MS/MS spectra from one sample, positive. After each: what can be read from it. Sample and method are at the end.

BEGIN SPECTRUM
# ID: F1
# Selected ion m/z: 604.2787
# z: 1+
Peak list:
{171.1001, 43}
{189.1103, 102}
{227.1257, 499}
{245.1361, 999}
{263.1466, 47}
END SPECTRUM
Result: C24H46NO16+; most likely C24H42O16 as [M+NH4]+. No structure assigned. Estimated probability 0.98. Observed at 199 s.
Annotated peaks: 171.1001: C9H15O3+; 189.1103: C9H17O4+; 227.1257: C12H19O4+; 245.1361: C12H21O5+; 263.1466: C12H23O6+

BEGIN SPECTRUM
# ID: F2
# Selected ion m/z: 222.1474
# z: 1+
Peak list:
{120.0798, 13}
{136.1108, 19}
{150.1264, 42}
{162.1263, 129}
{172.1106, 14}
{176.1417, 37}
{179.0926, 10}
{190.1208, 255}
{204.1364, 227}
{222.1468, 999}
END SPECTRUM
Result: Ion formula C13H20NO2+; adduct and structure open. Estimated probability 0.99. Observed at 205 s.
Annotated peaks: 120.0798: C8H10N+; 136.1108: C9H14N+ loss of C4H6O2; 150.1264: C10H16N+ loss of C3H4O2; 162.1263: C11H16N+ loss of C2H4O2; 172.1106: C12H14N+ loss of CH6O2; 176.1417: C12H18N+ loss of CH2O2; 190.1208: C12H16NO+ loss of CH4O; 204.1364: C13H18NO+ loss of H2O; 222.1468: precursor

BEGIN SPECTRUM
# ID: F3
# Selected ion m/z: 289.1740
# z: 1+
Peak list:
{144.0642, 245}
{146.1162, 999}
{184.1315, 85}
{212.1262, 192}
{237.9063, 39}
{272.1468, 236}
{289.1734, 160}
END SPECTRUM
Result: C13H25N2O5+; most likely C13H24N2O5 as [M+H]+. No structure assigned. Class: Carboxylic acids and derivatives. Estimated probability 0.99. Observed at 211 s.
Possible structures for C13H24N2O5 [M+H]+ (probability): 0.12 COC(=O)C(N)CCC(=O)NC(CC(C)C)C(=O)OC (in silico); 0.88 other
Annotated peaks: 144.0642: C6H10NO3+; 146.1162: C7H16NO2+; 184.1315: C10H18NO2+; 212.1262: C11H18NO3+ loss of C2H7NO2; 272.1468: C13H22NO5+ loss of NH3; 289.1734: precursor

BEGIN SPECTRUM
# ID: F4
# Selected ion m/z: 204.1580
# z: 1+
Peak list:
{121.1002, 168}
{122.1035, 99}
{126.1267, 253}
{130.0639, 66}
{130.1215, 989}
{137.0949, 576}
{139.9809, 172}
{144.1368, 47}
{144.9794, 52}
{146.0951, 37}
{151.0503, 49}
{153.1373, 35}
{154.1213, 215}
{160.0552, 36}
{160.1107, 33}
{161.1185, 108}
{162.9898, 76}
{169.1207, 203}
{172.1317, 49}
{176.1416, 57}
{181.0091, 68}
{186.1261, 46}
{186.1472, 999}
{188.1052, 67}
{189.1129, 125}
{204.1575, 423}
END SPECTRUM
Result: C10H22NO3+; most likely C10H21NO3 as [M+H]+. No structure assigned. Estimated probability 0.96. Observed at 212 s.
Annotated peaks: 121.1002: C9H13+ loss of CH9NO3; 126.1267: C8H16N+ loss of C2H6O3; 130.1215: C7H16NO+ loss of C3H6O2; 137.0949: C9H13O+ loss of CH9NO2; 144.1368: C8H18NO+ loss of C2H4O2; 154.1213: C9H16NO+ loss of CH6O2; 169.1207: C10H17O2+ loss of H2O + NH3; 172.1317: C9H18NO2+ loss of CH4O; 186.1472: C10H20NO2+ loss of H2O; 204.1575: precursor

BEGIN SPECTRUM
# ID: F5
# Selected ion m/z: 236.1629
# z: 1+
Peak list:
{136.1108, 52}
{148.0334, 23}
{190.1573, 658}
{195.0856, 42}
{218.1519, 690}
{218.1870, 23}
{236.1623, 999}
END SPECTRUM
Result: C14H22NO2+; most likely C14H21NO2 as [M+H]+. No structure assigned. Class: Pyridines and derivatives. Estimated probability 0.98. Observed at 220 s.
Annotated peaks: 136.1108: C9H14N+; 190.1573: C13H20N+ loss of CH2O2; 218.1519: C14H20NO+ loss of H2O; 236.1623: precursor

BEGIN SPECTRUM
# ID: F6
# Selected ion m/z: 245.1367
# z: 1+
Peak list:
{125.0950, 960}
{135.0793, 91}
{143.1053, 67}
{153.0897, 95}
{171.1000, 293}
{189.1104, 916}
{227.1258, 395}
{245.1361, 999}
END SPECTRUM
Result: Ion formula C12H21O5+; adduct and structure open. Estimated probability 0.99. Observed at 220 s.
Annotated peaks: 125.0950: C8H13O+; 135.0793: C9H11O+; 143.1053: C8H15O2+; 153.0897: C9H13O2+ loss of C3H8O3; 171.1000: C9H15O3+ loss of C3H6O2; 189.1104: C9H17O4+ loss of C3H4O; 227.1258: C12H19O4+ loss of H2O; 245.1361: precursor

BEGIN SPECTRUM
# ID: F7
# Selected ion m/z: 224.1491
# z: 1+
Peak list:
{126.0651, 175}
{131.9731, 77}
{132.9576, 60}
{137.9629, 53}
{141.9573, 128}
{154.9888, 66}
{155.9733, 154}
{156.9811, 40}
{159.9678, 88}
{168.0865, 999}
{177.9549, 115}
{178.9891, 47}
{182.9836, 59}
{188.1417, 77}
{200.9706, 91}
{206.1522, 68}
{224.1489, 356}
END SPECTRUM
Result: C10H18N5O+; most likely C10H17N5O as [M+H]+. No structure assigned. Class: Triazines. Estimated probability 0.93. Observed at 221 s.
Possible structures for C10H17N5O [M+H]+ (probability): 0.33 CC(C)(C)Nc1nc(NC2CC2)nc(=O)[nH]1; 0.10 C=CCOc1nc(N)nc(NC(C)(C)C)n1 (in silico); 0.57 other
Annotated peaks: 126.0651: C5H8N3O+ loss of C5H10N2; 168.0865: C6H10N5O+ loss of C4H8; 224.1489: precursor

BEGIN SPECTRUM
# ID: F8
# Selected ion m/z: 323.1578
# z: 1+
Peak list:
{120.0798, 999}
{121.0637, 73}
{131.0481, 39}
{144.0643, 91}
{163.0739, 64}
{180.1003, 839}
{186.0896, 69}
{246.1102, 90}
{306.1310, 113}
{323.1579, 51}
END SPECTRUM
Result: C16H23N2O5+; most likely C16H22N2O5 as [M+H]+. No structure assigned. Estimated probability 0.99. Observed at 231 s.
Possible structures for C16H22N2O5 [M+H]+ (probability): 0.19 COC(=O)C(N)CCC(=O)NC(Cc1ccccc1)C(=O)OC (in silico); 0.81 other
Annotated peaks: 120.0798: C8H10N+; 121.0637: C8H9O+; 144.0643: C6H10NO3+; 163.0739: C10H11O2+; 180.1003: C10H14NO2+; 186.0896: C12H12NO+; 246.1102: C14H16NO3+ loss of C2H7NO2; 306.1310: C16H20NO5+ loss of NH3; 323.1579: precursor

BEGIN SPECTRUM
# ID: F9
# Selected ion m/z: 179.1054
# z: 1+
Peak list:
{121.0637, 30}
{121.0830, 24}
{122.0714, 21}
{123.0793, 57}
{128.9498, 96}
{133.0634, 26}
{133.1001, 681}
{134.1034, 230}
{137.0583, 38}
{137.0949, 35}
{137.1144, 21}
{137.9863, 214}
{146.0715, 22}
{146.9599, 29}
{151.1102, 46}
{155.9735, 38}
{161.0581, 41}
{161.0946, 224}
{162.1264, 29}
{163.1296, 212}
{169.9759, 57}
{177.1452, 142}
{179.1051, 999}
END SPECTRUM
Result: Ion formula C11H15O2+; adduct and structure open. Another ion of the same compound would help confirm this. Estimated probability 0.97. Observed at 232 s.
Annotated peaks: 121.0637: C8H9O+ loss of C3H6O; 123.0793: C8H11O+ loss of C3H4O; 133.1001: C10H13+ loss of CH2O2; 137.0583: C8H9O2+ loss of C3H6; 137.0949: C9H13O+ loss of C2H2O; 151.1102: C10H15O+ loss of CO; 161.0946: C11H13O+ loss of H2O; 179.1051: precursor

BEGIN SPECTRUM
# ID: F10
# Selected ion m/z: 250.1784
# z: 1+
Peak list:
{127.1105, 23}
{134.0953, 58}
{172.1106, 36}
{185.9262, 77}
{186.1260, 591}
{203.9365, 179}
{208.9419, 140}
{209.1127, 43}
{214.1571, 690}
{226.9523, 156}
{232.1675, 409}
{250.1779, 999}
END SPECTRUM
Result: C15H24NO2+; most likely C15H23NO2 as [M+H]+. No structure assigned. Estimated probability 0.92. Observed at 232 s.
Annotated peaks: 134.0953: C9H12N+; 172.1106: C12H14N+ loss of C3H10O2; 186.1260: C13H16N+ loss of C2H8O2; 214.1571: C15H20N+ loss of 2 H2O; 232.1675: C15H22NO+ loss of H2O; 250.1779: precursor

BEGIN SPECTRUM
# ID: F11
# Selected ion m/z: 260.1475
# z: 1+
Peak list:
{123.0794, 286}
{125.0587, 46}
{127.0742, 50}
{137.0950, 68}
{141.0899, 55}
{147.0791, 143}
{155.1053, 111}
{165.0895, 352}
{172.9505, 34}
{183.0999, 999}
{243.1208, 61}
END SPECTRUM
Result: Ion formula C12H22NO5+; adduct and structure open. Estimated probability 1.00. Observed at 242 s.
Annotated peaks: 123.0794: C8H11O+; 125.0587: C7H9O2+; 127.0742: C7H11O2+; 137.0950: C9H13O+; 141.0899: C8H13O2+; 147.0791: C10H11O+; 155.1053: C9H15O2+; 165.0895: C10H13O2+ loss of C2H9NO3; 183.0999: C10H15O3+ loss of C2H7NO2; 243.1208: C12H19O5+ loss of NH3

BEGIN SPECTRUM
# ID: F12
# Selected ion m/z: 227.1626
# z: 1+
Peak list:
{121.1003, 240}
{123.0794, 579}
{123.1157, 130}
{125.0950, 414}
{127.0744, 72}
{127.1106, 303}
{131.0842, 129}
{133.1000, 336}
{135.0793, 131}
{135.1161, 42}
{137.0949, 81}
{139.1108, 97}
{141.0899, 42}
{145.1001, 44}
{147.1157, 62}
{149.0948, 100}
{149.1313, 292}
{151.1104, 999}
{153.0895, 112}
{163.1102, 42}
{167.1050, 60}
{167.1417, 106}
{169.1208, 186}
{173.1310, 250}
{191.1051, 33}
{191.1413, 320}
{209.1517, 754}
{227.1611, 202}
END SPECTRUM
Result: Ion formula C13H23O3+; adduct and structure open. Estimated probability 1.00. Observed at 244 s.
Annotated peaks: 121.1003: C9H13+; 123.0794: C8H11O+; 123.1157: C9H15+; 125.0950: C8H13O+; 127.0744: C7H11O2+; 127.1106: C8H15O+; 131.0842: C10H11+ loss of C3H12O3; 133.1000: C10H13+ loss of C3H10O3; 135.1161: C10H15+ loss of C3H8O3; 137.0949: C9H13O+ loss of C4H10O2; 139.1108: C9H15O+ loss of C4H8O2; 141.0899: C8H13O2+ loss of C5H10O; 145.1001: C11H13+ loss of C2H10O3; 147.1157: C11H15+ loss of C2H8O3; 149.0948: C10H13O+ loss of C3H10O2; 149.1313: C11H17+ loss of C2H6O3; 151.1104: C10H15O+ loss of C3H8O2; 153.0895: C9H13O2+ loss of C4H10O; 163.1102: C11H15O+ loss of C2H8O2; 167.1050: C10H15O2+ loss of C3H8O; 167.1417: C11H19O+ loss of C2H4O2; 169.1208: C10H17O2+ loss of C3H6O; 173.1310: C13H17+ loss of 3 H2O; 191.1413: C13H19O+ loss of 2 H2O; 209.1517: C13H21O2+ loss of H2O; 227.1611: precursor

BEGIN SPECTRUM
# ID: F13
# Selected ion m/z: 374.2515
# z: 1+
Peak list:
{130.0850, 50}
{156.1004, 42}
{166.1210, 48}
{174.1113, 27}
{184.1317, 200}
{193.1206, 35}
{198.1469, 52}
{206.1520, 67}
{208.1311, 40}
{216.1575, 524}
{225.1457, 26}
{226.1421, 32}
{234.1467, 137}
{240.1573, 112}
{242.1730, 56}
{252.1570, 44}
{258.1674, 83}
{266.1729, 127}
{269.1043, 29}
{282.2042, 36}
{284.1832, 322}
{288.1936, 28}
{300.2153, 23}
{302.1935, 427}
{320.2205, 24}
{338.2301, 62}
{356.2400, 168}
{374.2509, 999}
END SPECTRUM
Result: C19H36NO6+; most likely C19H35NO6 as [M+H]+. No structure assigned. Estimated probability 0.75. Observed at 245 s.
Annotated peaks: 130.0850: C6H12NO2+; 156.1004: C8H14NO2+; 166.1210: C10H16NO+; 174.1113: C8H16NO3+; 184.1317: C10H18NO2+; 193.1206: C12H17O2+; 198.1469: C11H20NO2+; 216.1575: C11H22NO3+; 225.1457: C13H21O3+; 226.1421: C12H20NO3+; 240.1573: C13H22NO3+; 242.1730: C13H24NO3+; 258.1674: C13H24NO4+; 282.2042: C16H28NO3+ loss of C3H8O3; 284.1832: C15H26NO4+ loss of C4H10O2; 288.1936: C18H26NO2+ loss of CH10O4; 300.2153: C16H30NO4+ loss of C3H6O2; 302.1935: C15H28NO5+ loss of C4H8O; 338.2301: C19H32NO4+ loss of 2 H2O; 356.2400: C19H34NO5+ loss of H2O; 374.2509: precursor

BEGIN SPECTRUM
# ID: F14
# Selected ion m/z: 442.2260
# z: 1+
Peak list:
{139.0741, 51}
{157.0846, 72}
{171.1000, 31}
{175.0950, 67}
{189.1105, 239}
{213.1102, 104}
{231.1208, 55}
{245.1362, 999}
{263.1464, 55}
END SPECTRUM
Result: C18H36NO11+; most likely C18H32O11 as [M+NH4]+. No structure assigned. Estimated probability 0.97. Observed at 246 s.
Annotated peaks: 139.0741: C8H11O2+; 157.0846: C8H13O3+; 175.0950: C8H15O4+; 189.1105: C9H17O4+; 213.1102: C11H17O4+; 231.1208: C11H19O5+; 245.1362: C12H21O5+; 263.1464: C12H23O6+

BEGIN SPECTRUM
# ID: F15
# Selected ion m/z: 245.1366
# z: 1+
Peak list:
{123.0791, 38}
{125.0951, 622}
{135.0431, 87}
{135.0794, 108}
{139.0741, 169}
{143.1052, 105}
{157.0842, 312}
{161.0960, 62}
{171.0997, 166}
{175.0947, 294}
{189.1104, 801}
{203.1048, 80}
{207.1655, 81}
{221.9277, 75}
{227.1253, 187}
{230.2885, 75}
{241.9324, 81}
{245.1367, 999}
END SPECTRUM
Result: Tentative composition C12H21O5+. Estimated probability 0.84. Possibly an in-source product of F14. Observed at 247 s.
Annotated peaks: 123.0791: C8H11O+; 125.0951: C8H13O+; 135.0794: C9H11O+; 139.0741: C8H11O2+; 143.1052: C8H15O2+; 157.0842: C8H13O3+ loss of C4H8O2; 171.0997: C9H15O3+ loss of C3H6O2; 175.0947: C8H15O4+ loss of C4H6O; 189.1104: C9H17O4+ loss of C3H4O; 227.1253: C12H19O4+ loss of H2O; 245.1367: precursor

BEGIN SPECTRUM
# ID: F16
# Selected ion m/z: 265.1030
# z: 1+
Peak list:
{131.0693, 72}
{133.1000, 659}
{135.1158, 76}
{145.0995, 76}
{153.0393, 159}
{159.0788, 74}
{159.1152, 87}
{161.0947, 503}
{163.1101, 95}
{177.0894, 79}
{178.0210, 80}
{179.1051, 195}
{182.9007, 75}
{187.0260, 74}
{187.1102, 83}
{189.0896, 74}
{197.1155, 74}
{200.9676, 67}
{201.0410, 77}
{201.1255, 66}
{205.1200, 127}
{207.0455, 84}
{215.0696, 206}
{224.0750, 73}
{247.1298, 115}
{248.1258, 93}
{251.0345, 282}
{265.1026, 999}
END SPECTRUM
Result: Ion formula C12H18NaO5+; adduct and structure open. Another ion of the same compound would help confirm this. Estimated probability 0.96. Observed at 248 s.
Annotated peaks: 131.0693: C6H11O3+; 133.1000: C10H13+; 135.1158: C10H15+; 145.0995: C11H13+; 159.0788: C11H11O+; 161.0947: C11H13O+; 163.1101: C11H15O+; 177.0894: C11H13O2+ loss of CH5NaO3; 179.1051: C11H15O2+ loss of CH3NaO3; 189.0896: C12H13O2+ loss of H5NaO3; 197.1155: C11H17O3+ loss of CHNaO2; 265.1026: precursor

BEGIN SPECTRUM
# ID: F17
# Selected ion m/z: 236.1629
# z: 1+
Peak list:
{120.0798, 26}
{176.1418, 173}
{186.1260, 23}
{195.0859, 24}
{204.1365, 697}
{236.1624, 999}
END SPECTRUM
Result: C14H22NO2+; most likely C14H21NO2 as [M+H]+. No structure assigned. Estimated probability 0.96. Observed at 250 s.
Annotated peaks: 176.1418: C12H18N+ loss of C2H4O2; 204.1365: C13H18NO+ loss of CH4O; 236.1624: precursor

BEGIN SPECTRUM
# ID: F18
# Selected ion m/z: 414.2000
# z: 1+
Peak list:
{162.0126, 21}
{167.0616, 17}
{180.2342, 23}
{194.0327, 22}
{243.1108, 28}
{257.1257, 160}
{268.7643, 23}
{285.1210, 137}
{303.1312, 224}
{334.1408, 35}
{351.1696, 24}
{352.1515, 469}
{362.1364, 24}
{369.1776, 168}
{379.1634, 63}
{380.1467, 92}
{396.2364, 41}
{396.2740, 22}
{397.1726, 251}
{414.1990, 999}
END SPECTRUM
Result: Ion formula C22H28N3O5+; adduct and structure open. Estimated probability 0.99. Observed at 254 s.
Annotated peaks: 162.0126: C3H4N3O5+; 243.1108: C14H15N2O2+; 257.1257: C15H17N2O2+; 285.1210: C16H17N2O3+; 303.1312: C16H19N2O4+; 334.1408: C21H20NO3+ loss of CH8N2O2; 352.1515: C21H22NO4+ loss of CH6N2O; 369.1776: C21H25N2O4+ loss of CH3NO; 397.1726: C22H25N2O5+ loss of NH3; 414.1990: precursor

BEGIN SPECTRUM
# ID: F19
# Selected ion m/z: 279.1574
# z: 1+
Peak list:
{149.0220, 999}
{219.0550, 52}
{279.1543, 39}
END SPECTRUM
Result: C16H23O4+; most likely C16H22O4 as [M+H]+. No structure assigned. Class: Benzene and substituted derivatives. Estimated probability 0.95. Observed at 257 s.
Possible structures for C16H22O4 [M+H]+ (probability): 0.30 Diisobutyl phthalate, CC(C)COC(=O)c1ccccc1C(=O)OCC(C)C; 0.04 Dibutyl phthalate, CCCCOC(=O)c1ccccc1C(=O)OCCCC; 0.66 other
Annotated peaks: 149.0220: C8H5O3+; 279.1543: precursor

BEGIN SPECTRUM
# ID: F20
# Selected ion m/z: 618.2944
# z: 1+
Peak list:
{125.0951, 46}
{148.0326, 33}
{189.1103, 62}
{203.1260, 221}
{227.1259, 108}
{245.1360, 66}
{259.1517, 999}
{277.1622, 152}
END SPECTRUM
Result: C25H48NO16+; most likely C25H44O16 as [M+NH4]+. No structure assigned. Estimated probability 0.98. Observed at 261 s.
Possible structures for C25H44O16 [M+NH4]+ (probability): 0.09 COC(=O)CCCCCCCC(=O)OCC(COC1OC(CO)C(O)C(O)C1O)OC1OC(CO)C(O)C(O)C1O (in silico); 0.03 COC(=O)CCCCCCCC(=O)OCC(O)COC1OC(COC2OC(CO)C(O)C(O)C2O)C(O)C(O)C1O (in silico); 0.88 other
Annotated peaks: 125.0951: C8H13O+; 189.1103: C9H17O4+; 203.1260: C10H19O4+; 227.1259: C12H19O4+; 245.1360: C12H21O5+; 259.1517: C13H23O5+; 277.1622: C13H25O6+

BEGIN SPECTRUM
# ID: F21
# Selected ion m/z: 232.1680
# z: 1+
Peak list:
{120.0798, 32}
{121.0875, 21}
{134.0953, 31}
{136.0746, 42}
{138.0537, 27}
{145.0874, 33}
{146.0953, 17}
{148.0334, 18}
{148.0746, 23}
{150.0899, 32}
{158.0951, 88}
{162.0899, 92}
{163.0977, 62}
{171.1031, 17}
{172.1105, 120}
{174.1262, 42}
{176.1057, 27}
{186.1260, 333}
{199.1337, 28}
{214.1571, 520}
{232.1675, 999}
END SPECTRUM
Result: C15H22NO+; most likely C15H21NO as [M+H]+. No structure assigned. Estimated probability 0.91. Observed at 265 s.
Annotated peaks: 120.0798: C8H10N+; 134.0953: C9H12N+ loss of C6H10O; 136.0746: C8H10NO+ loss of C7H12; 148.0746: C9H10NO+ loss of C6H12; 150.0899: C9H12NO+ loss of C6H10; 158.0951: C11H12N+ loss of C4H10O; 162.0899: C10H12NO+ loss of C5H10; 163.0977: C10H13NO+•; 172.1105: C12H14N+ loss of C3H8O; 174.1262: C12H16N+ loss of C3H6O; 176.1057: C11H14NO+ loss of C4H8; 186.1260: C13H16N+ loss of C2H6O; 214.1571: C15H20N+ loss of H2O; 232.1675: precursor

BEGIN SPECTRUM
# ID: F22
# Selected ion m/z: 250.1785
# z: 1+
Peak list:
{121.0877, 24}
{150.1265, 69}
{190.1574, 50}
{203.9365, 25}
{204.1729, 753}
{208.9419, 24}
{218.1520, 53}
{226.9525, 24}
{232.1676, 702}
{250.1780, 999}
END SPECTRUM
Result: C15H24NO2+; most likely C15H23NO2 as [M+H]+. No structure assigned. Estimated probability 0.96. Observed at 269 s.
Possible structures for C15H23NO2 [M+H]+ (probability): 0.08 10-pyridin-3-yldecanoic acid, O=C(O)CCCCCCCCCc1cccnc1; 0.04 10-pyridin-2-yldecanoic acid, O=C(O)CCCCCCCCCc1ccccn1; 0.88 other
Annotated peaks: 150.1265: C10H16N+; 190.1574: C13H20N+ loss of C2H4O2; 204.1729: C14H22N+ loss of CH2O2; 218.1520: C14H20NO+ loss of CH4O; 232.1676: C15H22NO+ loss of H2O; 250.1780: precursor

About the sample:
Listed for the study as a whole: Synechococcus, environmental samples
Mass spectrometer: Orbitrap Fusion
Study design: Interlaboratory comparison of LC-MS analysis of marine dissolved organic matter and algal extracts. Samples include an algal extract, a marine DOM sample and dilutions of the algal extract in the marine DOM matrix, measured in positive mode.
Preparation in this study: Solid-phase extraction (PPL) of marine DOM; LC-MS/MS in positive mode on an Orbitrap Fusion.
Material: algal extract
Method: positive mode MS2, Orbitrap Fusion
Project: DOM Interlab-LCMS 2021 - lab20
Keywords: DOM, Inter-Lab study
